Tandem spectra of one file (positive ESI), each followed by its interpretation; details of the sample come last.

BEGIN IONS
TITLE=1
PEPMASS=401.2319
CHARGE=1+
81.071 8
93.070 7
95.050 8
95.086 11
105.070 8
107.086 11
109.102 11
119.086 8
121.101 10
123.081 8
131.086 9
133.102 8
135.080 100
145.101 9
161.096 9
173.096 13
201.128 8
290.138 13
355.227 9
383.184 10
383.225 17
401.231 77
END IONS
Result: Ion formula C24H33O5+; adduct and structure open. (p = 0.99). RT 517 s.
Fragment ions: 401.231 C24H33O5+ precursor; 355.227 C23H31O3+; 201.128 C14H17O+; 173.096 C12H13O+; 161.096 C11H13O+; 131.086 C10H11+; 123.081 C8H11O+; 121.101 C9H13+; 119.086 C9H11+; 109.102 C8H13+; 107.086 C8H11+; 105.070 C8H9+; 95.086 C7H11+; 95.050 C6H7O+; 93.070 C7H9+; 81.071 C6H9+

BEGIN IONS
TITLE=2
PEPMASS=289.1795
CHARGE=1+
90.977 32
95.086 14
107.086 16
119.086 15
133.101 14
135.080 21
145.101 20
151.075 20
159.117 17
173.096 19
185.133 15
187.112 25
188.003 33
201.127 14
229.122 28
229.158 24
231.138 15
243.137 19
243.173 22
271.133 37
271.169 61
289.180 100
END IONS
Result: Ion formula C18H25O3+; adduct and structure open. (p = 1.00). RT 499 s.
Fragment ions: 289.180 C18H25O3+ precursor; 271.169 C18H23O2+; 231.138 C15H19O2+; 201.127 C14H17O+; 187.112 C13H15O+; 185.133 C14H17+; 173.096 C12H13O+; 159.117 C12H15+; 151.075 C9H11O2+; 119.086 C9H11+; 107.086 C8H11+; 95.086 C7H11+

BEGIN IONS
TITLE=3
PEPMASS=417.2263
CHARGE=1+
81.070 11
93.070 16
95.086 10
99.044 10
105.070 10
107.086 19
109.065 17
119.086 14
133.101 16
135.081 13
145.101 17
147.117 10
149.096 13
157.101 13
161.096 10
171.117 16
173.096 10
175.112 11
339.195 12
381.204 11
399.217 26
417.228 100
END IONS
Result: Ion formula C24H33O6+; adduct and structure open. (p = 1.00). RT 498 s.
Fragment ions: 417.228 C24H33O6+ precursor; 399.217 C24H31O5+; 175.112 C12H15O+; 173.096 C12H13O+; 171.117 C13H15+; 161.096 C11H13O+; 157.101 C12H13+; 149.096 C10H13O+; 147.117 C11H15+; 119.086 C9H11+; 109.065 C7H9O+; 107.086 C8H11+; 105.070 C8H9+; 99.044 C5H7O2+; 95.086 C7H11+; 93.070 C7H9+; 81.070 C6H9+

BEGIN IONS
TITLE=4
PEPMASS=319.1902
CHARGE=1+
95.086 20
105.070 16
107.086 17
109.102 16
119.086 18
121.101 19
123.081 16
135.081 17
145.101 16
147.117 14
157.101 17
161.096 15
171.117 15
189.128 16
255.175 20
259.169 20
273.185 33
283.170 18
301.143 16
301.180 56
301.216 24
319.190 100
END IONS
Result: Ion formula C19H27O4+; adduct and structure open. (p = 1.00). RT 512 s.
Fragment ions: 319.190 C19H27O4+ precursor; 301.180 C19H25O3+; 283.170 C19H23O2+; 273.185 C18H25O2+; 259.169 C17H23O2+; 255.175 C18H23O+; 189.128 C13H17O+; 171.117 C13H15+; 161.096 C11H13O+; 157.101 C12H13+; 147.117 C11H15+; 123.081 C8H11O+; 121.101 C9H13+; 119.086 C9H11+; 109.102 C8H13+; 107.086 C8H11+; 105.070 C8H9+; 95.086 C7H11+

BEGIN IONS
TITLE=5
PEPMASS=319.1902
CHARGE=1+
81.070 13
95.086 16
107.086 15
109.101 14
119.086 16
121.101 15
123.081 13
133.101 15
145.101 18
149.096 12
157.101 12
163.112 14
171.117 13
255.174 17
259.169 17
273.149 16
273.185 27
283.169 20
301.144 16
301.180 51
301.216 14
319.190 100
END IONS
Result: Ion formula C19H27O4+; adduct and structure open. (p = 1.00). RT 505 s.
Fragment ions: 319.190 C19H27O4+ precursor; 301.180 C19H25O3+; 283.169 C19H23O2+; 273.185 C18H25O2+; 273.149 C17H21O3+; 259.169 C17H23O2+; 255.174 C18H23O+; 171.117 C13H15+; 163.112 C11H15O+; 157.101 C12H13+; 149.096 C10H13O+; 123.081 C8H11O+; 121.101 C9H13+; 119.086 C9H11+; 109.101 C8H13+; 107.086 C8H11+; 95.086 C7H11+; 81.070 C6H9+

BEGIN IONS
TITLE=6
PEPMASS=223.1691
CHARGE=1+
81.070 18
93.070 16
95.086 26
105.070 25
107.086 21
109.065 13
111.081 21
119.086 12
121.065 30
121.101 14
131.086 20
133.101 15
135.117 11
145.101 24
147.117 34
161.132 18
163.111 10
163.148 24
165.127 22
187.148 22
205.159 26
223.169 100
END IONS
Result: Likely formula C14H22O2 ([M+H]+, ion C14H23O2+). (p = 0.74). RT 498 s.
Fragment ions: 223.169 C14H23O2+ precursor; 205.159 C14H21O+; 187.148 C14H19+; 165.127 C11H17O+; 163.148 C12H19+; 163.111 C11H15O+; 161.132 C12H17+; 147.117 C11H15+; 135.117 C10H15+; 121.101 C9H13+; 121.065 C8H9O+; 119.086 C9H11+; 111.081 C7H11O+; 109.065 C7H9O+; 107.086 C8H11+; 105.070 C8H9+; 95.086 C7H11+; 93.070 C7H9+; 81.070 C6H9+

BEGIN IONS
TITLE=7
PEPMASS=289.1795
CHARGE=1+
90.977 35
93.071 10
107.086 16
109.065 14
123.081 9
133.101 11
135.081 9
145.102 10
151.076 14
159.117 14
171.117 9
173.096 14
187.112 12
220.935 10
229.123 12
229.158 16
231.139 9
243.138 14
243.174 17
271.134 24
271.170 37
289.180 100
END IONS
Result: Ion formula C18H25O3+; adduct and structure open. (p = 0.99). RT 520 s.
Fragment ions: 289.180 C18H25O3+ precursor; 271.170 C18H23O2+; 243.174 C17H23O+; 231.139 C15H19O2+; 229.123 C15H17O2+; 187.112 C13H15O+; 173.096 C12H13O+; 171.117 C13H15+; 159.117 C12H15+; 151.076 C9H11O2+; 123.081 C8H11O+; 109.065 C7H9O+; 107.086 C8H11+; 93.071 C7H9+

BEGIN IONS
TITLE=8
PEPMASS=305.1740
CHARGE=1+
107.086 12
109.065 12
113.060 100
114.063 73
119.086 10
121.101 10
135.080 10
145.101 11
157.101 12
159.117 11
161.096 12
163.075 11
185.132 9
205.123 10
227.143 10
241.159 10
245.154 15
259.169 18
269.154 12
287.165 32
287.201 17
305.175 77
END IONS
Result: Ion formula C18H25O4+; adduct and structure open. (p = 0.99). RT 511 s.
Fragment ions: 305.175 C18H25O4+ precursor; 287.165 C18H23O3+; 269.154 C18H21O2+; 259.169 C17H23O2+; 245.154 C16H21O2+; 241.159 C17H21O+; 227.143 C16H19O+; 205.123 C13H17O2+; 185.132 C14H17+; 161.096 C11H13O+; 159.117 C12H15+; 157.101 C12H13+; 121.101 C9H13+; 119.086 C9H11+; 113.060 C6H9O2+; 109.065 C7H9O+; 107.086 C8H11+

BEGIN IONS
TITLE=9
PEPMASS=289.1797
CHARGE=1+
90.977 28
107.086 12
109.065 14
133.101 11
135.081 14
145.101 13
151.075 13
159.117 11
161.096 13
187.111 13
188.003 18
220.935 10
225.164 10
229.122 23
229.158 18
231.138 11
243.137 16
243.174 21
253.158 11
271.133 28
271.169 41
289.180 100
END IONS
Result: Ion formula C18H25O3+; adduct and structure open. (p = 0.98). RT 507 s.
Fragment ions: 289.180 C18H25O3+ precursor; 271.169 C18H23O2+; 243.174 C17H23O+; 231.138 C15H19O2+; 229.158 C16H21O+; 229.122 C15H17O2+; 225.164 C17H21+; 161.096 C11H13O+; 159.117 C12H15+; 151.075 C9H11O2+; 109.065 C7H9O+; 107.086 C8H11+

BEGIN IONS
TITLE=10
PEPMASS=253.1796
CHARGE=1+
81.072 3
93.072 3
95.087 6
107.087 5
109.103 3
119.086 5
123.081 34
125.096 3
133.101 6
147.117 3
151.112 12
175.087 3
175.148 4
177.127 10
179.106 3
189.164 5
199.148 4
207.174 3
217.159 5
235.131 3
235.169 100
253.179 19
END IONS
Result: Likely formula C15H24O3 ([M+H]+, ion C15H25O3+). (p = 0.94). RT 498 s.
Ranked candidates for C15H24O3 [M+H]+: 9-(3,5-dimethylfuran-2-yl)-nonanoic acid, Cc1cc(C)c(CCCCCCCCC(=O)O)o1: 8%; 3-Methyl-5-propyl-2-furanheptanoic acid, CCCc1cc(C)c(CCCCCCC(=O)O)o1: 4%; none of these: 88%
Fragment ions: 253.179 C15H25O3+ precursor; 235.169 C15H23O2+; 217.159 C15H21O+; 199.148 C15H19+; 189.164 C14H21+; 177.127 C12H17O+; 175.148 C13H19+; 151.112 C10H15O+; 123.081 C8H11O+; 119.086 C9H11+

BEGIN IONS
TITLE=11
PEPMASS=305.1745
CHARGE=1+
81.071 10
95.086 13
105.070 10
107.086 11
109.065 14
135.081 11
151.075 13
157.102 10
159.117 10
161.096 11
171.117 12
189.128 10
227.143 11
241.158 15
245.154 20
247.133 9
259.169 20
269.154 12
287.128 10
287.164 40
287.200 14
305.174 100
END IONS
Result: Ion formula C18H25O4+; adduct and structure open. (p = 1.00). RT 497 s.
Fragment ions: 305.174 C18H25O4+ precursor; 287.164 C18H23O3+; 269.154 C18H21O2+; 259.169 C17H23O2+; 247.133 C15H19O3+; 245.154 C16H21O2+; 227.143 C16H19O+; 189.128 C13H17O+; 171.117 C13H15+; 161.096 C11H13O+; 159.117 C12H15+; 157.102 C12H13+; 151.075 C9H11O2+; 109.065 C7H9O+; 107.086 C8H11+; 105.070 C8H9+; 95.086 C7H11+; 81.071 C6H9+

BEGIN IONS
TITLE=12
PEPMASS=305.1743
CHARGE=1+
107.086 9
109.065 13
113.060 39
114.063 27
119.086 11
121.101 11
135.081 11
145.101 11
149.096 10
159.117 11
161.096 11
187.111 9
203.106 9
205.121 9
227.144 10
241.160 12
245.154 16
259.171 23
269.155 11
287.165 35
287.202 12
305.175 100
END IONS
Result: Ion formula C18H25O4+; adduct and structure open. (p = 0.99). RT 504 s.
Fragment ions: 305.175 C18H25O4+ precursor; 287.165 C18H23O3+; 269.155 C18H21O2+; 259.171 C17H23O2+; 245.154 C16H21O2+; 241.160 C17H21O+; 227.144 C16H19O+; 203.106 C13H15O2+; 187.111 C13H15O+; 161.096 C11H13O+; 159.117 C12H15+; 149.096 C10H13O+; 121.101 C9H13+; 119.086 C9H11+; 113.060 C6H9O2+; 109.065 C7H9O+; 107.086 C8H11+

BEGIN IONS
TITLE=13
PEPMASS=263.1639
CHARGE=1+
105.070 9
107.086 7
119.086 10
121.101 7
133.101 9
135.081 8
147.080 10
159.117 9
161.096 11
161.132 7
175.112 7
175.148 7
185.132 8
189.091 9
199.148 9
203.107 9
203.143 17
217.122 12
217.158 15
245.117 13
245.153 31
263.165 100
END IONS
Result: Ion formula C16H23O3+; adduct and structure open. (p = 1.00). RT 510 s.
Fragment ions: 263.165 C16H23O3+ precursor; 245.153 C16H21O2+; 217.122 C14H17O2+; 203.143 C14H19O+; 203.107 C13H15O2+; 199.148 C15H19+; 189.091 C12H13O2+; 185.132 C14H17+; 175.112 C12H15O+; 161.132 C12H17+; 161.096 C11H13O+; 159.117 C12H15+; 147.080 C10H11O+; 121.101 C9H13+; 119.086 C9H11+; 107.086 C8H11+; 105.070 C8H9+

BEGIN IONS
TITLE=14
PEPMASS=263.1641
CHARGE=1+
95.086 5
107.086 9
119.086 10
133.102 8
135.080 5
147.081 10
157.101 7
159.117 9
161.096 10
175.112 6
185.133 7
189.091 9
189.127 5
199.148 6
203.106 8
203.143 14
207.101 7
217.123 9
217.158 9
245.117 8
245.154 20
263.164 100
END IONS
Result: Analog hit: artemisinin | CC1CCC2C(C)C(=O)OC3OC4(C)CCC1C32OO4 | [M+H-H2O]+ | delta -1.9793 | +CH2 -O. That gives C16H23O3+. The formula is firmer than the structure. RT 497 s.
Fragment ions: 263.164 C16H23O3+ precursor; 245.154 C16H21O2+; 217.158 C15H21O+; 207.101 C12H15O3+; 203.143 C14H19O+; 199.148 C15H19+; 189.127 C13H17O+; 189.091 C12H13O2+; 185.133 C14H17+; 175.112 C12H15O+; 161.096 C11H13O+; 159.117 C12H15+; 157.101 C12H13+; 147.081 C10H11O+; 119.086 C9H11+; 107.086 C8H11+; 95.086 C7H11+

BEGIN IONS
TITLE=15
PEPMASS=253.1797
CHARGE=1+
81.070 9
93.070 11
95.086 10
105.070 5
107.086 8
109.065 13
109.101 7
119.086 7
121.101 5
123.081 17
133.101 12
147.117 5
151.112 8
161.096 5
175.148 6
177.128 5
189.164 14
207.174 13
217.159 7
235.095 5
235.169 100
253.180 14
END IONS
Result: Ion formula C15H25O3+; adduct and structure open. (p = 1.00). RT 517 s.
Fragment ions: 253.180 C15H25O3+ precursor; 235.169 C15H23O2+; 217.159 C15H21O+; 207.174 C14H23O+; 189.164 C14H21+; 177.128 C12H17O+; 175.148 C13H19+; 151.112 C10H15O+; 147.117 C11H15+; 123.081 C8H11O+; 121.101 C9H13+; 119.086 C9H11+; 109.101 C8H13+; 109.065 C7H9O+; 107.086 C8H11+; 105.070 C8H9+; 95.086 C7H11+; 93.070 C7H9+; 81.070 C6H9+

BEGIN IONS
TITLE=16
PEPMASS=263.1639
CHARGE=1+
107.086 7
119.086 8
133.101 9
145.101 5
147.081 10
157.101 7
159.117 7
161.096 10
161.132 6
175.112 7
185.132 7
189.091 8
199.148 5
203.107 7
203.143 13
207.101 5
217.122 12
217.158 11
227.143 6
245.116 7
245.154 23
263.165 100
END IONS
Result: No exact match. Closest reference: artemisinin, CC1CCC2C(C)C(=O)OC3OC4(C)CCC1C32OO4 ([M+H-H2O]+ 265.1434), shifted by -1.9793 (+CH2 -O). That gives C16H23O3+. The scaffold is a hypothesis. RT 504 s.
Fragment ions: 263.165 C16H23O3+ precursor; 245.154 C16H21O2+; 207.101 C12H15O3+; 203.143 C14H19O+; 189.091 C12H13O2+; 185.132 C14H17+; 175.112 C12H15O+; 161.132 C12H17+; 161.096 C11H13O+; 159.117 C12H15+; 157.101 C12H13+; 147.081 C10H11O+; 119.086 C9H11+; 107.086 C8H11+

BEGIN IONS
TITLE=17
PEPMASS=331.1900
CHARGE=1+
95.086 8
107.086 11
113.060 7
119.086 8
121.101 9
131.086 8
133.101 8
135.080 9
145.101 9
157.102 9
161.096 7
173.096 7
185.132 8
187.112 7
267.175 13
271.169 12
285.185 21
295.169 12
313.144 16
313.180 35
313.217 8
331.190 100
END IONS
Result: Ion formula C20H27O4+; adduct and structure open. (p = 1.00). RT 515 s.
Fragment ions: 331.190 C20H27O4+ precursor; 313.180 C20H25O3+; 295.169 C20H23O2+; 285.185 C19H25O2+; 267.175 C19H23O+; 187.112 C13H15O+; 185.132 C14H17+; 173.096 C12H13O+; 161.096 C11H13O+; 157.102 C12H13+; 131.086 C10H11+; 121.101 C9H13+; 119.086 C9H11+; 113.060 C6H9O2+; 107.086 C8H11+; 95.086 C7H11+

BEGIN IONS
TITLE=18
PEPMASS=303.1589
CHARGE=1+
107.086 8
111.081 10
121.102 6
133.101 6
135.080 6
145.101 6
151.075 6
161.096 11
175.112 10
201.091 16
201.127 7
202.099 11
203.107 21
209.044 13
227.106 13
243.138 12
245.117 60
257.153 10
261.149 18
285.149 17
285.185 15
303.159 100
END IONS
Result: Ion formula C18H23O4+; adduct and structure open. (p = 1.00). RT 521 s.
Fragment ions: 303.159 C18H23O4+ precursor; 285.149 C18H21O3+; 261.149 C16H21O3+; 245.117 C15H17O3+; 243.138 C16H19O2+; 227.106 C15H15O2+; 203.107 C13H15O2+; 202.099 C13H14O2+•; 201.127 C14H17O+; 201.091 C13H13O2+; 175.112 C12H15O+; 161.096 C11H13O+; 151.075 C9H11O2+; 121.102 C9H13+; 111.081 C7H11O+; 107.086 C8H11+

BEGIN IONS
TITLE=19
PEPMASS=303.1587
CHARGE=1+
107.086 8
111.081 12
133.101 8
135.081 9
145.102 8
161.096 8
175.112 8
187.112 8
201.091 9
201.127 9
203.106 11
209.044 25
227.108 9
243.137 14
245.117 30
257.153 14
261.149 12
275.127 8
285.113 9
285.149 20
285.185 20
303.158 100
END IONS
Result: Ion formula C18H23O4+; adduct and structure open. (p = 0.97). RT 514 s.
Fragment ions: 303.158 C18H23O4+ precursor; 285.149 C18H21O3+; 261.149 C16H21O3+; 245.117 C15H17O3+; 227.108 C15H15O2+; 203.106 C13H15O2+; 201.127 C14H17O+; 201.091 C13H13O2+; 187.112 C13H15O+; 175.112 C12H15O+; 161.096 C11H13O+; 111.081 C7H11O+; 107.086 C8H11+

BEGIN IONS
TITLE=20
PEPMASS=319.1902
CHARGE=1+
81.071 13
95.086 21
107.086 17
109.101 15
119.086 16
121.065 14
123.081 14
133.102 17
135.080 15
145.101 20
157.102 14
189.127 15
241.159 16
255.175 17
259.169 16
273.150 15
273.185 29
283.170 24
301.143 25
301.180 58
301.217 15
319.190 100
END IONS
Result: Ion formula C19H27O4+; adduct and structure open. (p = 1.00). RT 497 s.
Fragment ions: 319.190 C19H27O4+ precursor; 301.180 C19H25O3+; 283.170 C19H23O2+; 273.185 C18H25O2+; 273.150 C17H21O3+; 259.169 C17H23O2+; 255.175 C18H23O+; 241.159 C17H21O+; 189.127 C13H17O+; 157.102 C12H13+; 123.081 C8H11O+; 121.065 C8H9O+; 119.086 C9H11+; 109.101 C8H13+; 107.086 C8H11+; 95.086 C7H11+; 81.071 C6H9+

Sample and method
Source given for the study: environmental samples
MS platform: Q Exactive
Preparation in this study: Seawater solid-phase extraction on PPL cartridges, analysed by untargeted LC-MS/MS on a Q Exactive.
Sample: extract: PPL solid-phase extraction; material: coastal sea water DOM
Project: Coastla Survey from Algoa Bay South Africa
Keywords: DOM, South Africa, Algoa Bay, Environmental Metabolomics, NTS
